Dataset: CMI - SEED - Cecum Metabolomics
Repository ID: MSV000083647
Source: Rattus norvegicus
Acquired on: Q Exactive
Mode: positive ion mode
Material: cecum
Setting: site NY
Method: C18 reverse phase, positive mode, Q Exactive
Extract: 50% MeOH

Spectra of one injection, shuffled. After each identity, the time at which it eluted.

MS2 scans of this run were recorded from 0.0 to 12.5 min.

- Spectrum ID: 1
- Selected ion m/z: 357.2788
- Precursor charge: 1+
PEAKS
81.0700:12 C6H9+
95.0854:24 C7H11+
107.0854:13 C8H11+
109.1010:14 C8H13+
135.1165:11 C10H15+
149.1323:10 C11H17+
161.1318:10 C12H17+
247.1690:12 C16H23O2+
275.1997:13 C18H27O2+ (C6H10 lost)
357.2785:100 C24H37O2+ precursor
END
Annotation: Composition C24H37O2+; not identified further. Estimated probability 0.99. Eluted at 434 s.

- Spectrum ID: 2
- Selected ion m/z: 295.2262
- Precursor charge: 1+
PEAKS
67.0544:43 C5H7+
71.0857:71 C5H11+
81.0700:32 C6H9+
83.0856:33 C6H11+
95.0855:30 C7H11+
97.1012:29 C7H13+
99.0803:60 C6H11O+
125.0959:32 C8H13O+
277.2155:74 C18H29O2+ (H2O lost)
295.2267:100 C18H31O3+ precursor
END
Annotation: Composition C18H31O3+; not identified further. Estimated probability 1.00. Eluted at 289 s.

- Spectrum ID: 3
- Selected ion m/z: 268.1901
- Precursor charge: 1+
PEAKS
96.8689:4
116.9329:3
145.0516:4
150.9473:4
204.1748:7 C14H22N+ (CH2O2 + H2O lost)
222.1848:29 C14H24NO+ (CH2O2 lost)
268.1902:100 C15H26NO3+ precursor
END
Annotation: Composition C15H26NO3+; not identified further. Estimated probability 0.93. Eluted at 324 s.
Possible structures for C15H25NO3 [M+H]+ (probability): CC1(C(=O)O)CCC(C(=O)N2CCCCC2)C1(C)C 11% | other 89%

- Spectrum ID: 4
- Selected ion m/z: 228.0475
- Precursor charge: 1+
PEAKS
159.0264:34 C10H7S+ (C3H3NO lost)
167.0723:9 C12H9N+•
194.0598:11 C13H8NO+ (H2S lost)
195.0681:27 C13H9NO+•
200.0522:20 C12H10NS+ (CO lost)
225.8899:5
228.0480:100 C13H10NOS+ precursor
END
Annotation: Composition C13H10NOS+; not identified further. Estimated probability 1.00. Eluted at 334 s.

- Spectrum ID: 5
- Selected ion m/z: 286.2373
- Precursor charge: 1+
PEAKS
70.0652:4 C4H8N+
156.0895:3
230.8729:4
250.2180:6
268.2267:57 C16H30NO2+ (H2O lost)
286.2372:100 C16H32NO3+ precursor
END
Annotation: Ion C16H32NO3+, likely [M+H]+ of C16H31NO3; structure open. Estimated probability 0.75. Eluted at 204 s.

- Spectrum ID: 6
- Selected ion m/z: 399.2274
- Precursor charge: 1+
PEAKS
107.0491:26 C7H7O+
108.0807:18 C7H10N+
126.0910:7 C7H12NO+
150.0911:15 C9H12NO+
168.1017:100 C9H14NO2+
214.1225:12 C14H16NO+
274.1432:40 C16H20NO3+
275.1749:17 C16H23N2O2+
293.1848:26 C16H25N2O3+
399.2285:6 C23H31N2O4+ precursor
END
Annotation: Ion C23H31N2O4+, likely [M+H]+ of C23H30N2O4; structure open. Estimated probability 0.85. Eluted at 274 s.

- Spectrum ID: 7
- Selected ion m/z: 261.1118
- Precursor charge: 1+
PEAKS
119.0489:4 C8H7O+
147.0798:3 C10H11O+
148.0515:3 C9H8O2+•
159.1170:3 C12H15+
165.0545:12 C9H9O3+ (C6H8O lost)
201.0917:3 C13H13O2+ (C2H4O2 lost)
201.1274:4
215.1060:4 C14H15O2+ (CH2O2 lost)
243.1011:4 C15H15O3+ (H2O lost)
261.1114:100 C15H17O4+ precursor
END
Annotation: Composition C15H17O4+; not identified further. Estimated probability 0.99. Eluted at 249 s.

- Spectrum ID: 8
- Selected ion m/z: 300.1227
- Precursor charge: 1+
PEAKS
107.0488:23 C7H7O+
133.0648:4 C9H9O+
138.0548:36 C7H8NO2+
152.0715:4
258.1124:100 C15H16NO3+ (C2H2O lost)
259.1156:5
300.1232:16 C17H18NO4+ precursor
END
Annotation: Ion C17H18NO4+, likely [M+H]+ of C17H17NO4; structure open. Estimated probability 0.89. Eluted at 221 s.
Possible structures for C17H17NO4 [M+H]+ (probability): CC(=O)N1CC(c2ccc(O)cc2)Cc2c(O)cc(O)cc21 (in silico) 6% | CC(=O)Nc1cc2c(cc1O)OCC(c1ccc(O)cc1)C2 (in silico) 5% | other 89%

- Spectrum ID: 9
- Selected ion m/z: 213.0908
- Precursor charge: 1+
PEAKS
91.0541:7 C7H7+
103.0547:6 C8H7+
107.0488:50 C7H7O+
131.9291:8
131.9731:4
135.0439:100 C8H7O2+ (C6H6 lost)
149.9404:33
171.1166:4
195.0795:6 C14H11O+ (H2O lost)
213.0911:89 C14H13O2+ precursor
END
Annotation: Composition C14H13O2+; not identified further. Estimated probability 0.91. Eluted at 279 s.

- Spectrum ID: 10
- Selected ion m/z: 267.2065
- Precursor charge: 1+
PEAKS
84.0809:50 C5H10N+
107.0491:8 C7H7O+
130.0861:9 C6H12NO2+
130.9269:4
138.1276:37 C9H16N+
160.1065:5
204.1749:50 C14H22N+ (CH5NO2 lost)
222.1853:20 C14H24NO+ (CH3NO lost)
241.1977:5
267.2062:100 C15H27N2O2+ precursor
END
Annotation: Ion C15H27N2O2+, likely [M+H]+ of C15H26N2O2; structure open. Estimated probability 0.94. Eluted at 212 s.
Possible structures for C15H26N2O2 [M+H]+ (probability): 2-amino-6-(2-pentylpyrrol-1-yl)hexanoic acid, CCCCCc1cccn1CCCCC(N)C(=O)O 37% | CCCC=CCC=CC=NCCCCC(N)C(=O)O (in silico) 3% | other 60%

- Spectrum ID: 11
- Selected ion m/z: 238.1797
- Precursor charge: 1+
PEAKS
55.0546:3 C4H7+
101.0596:4 C5H9O2+
138.1276:13 C9H16N+
150.0914:15 C9H12NO+ (C5H12O lost)
176.1435:4 C12H18N+ (C2H6O2 lost)
192.1755:3
220.1696:51 C14H22NO+ (H2O lost)
221.1732:4
225.1312:3
238.1799:100 C14H24NO2+ precursor
END
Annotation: Ion C14H24NO2+, likely [M+H]+ of C14H23NO2; structure open. Estimated probability 0.97. Eluted at 348 s.
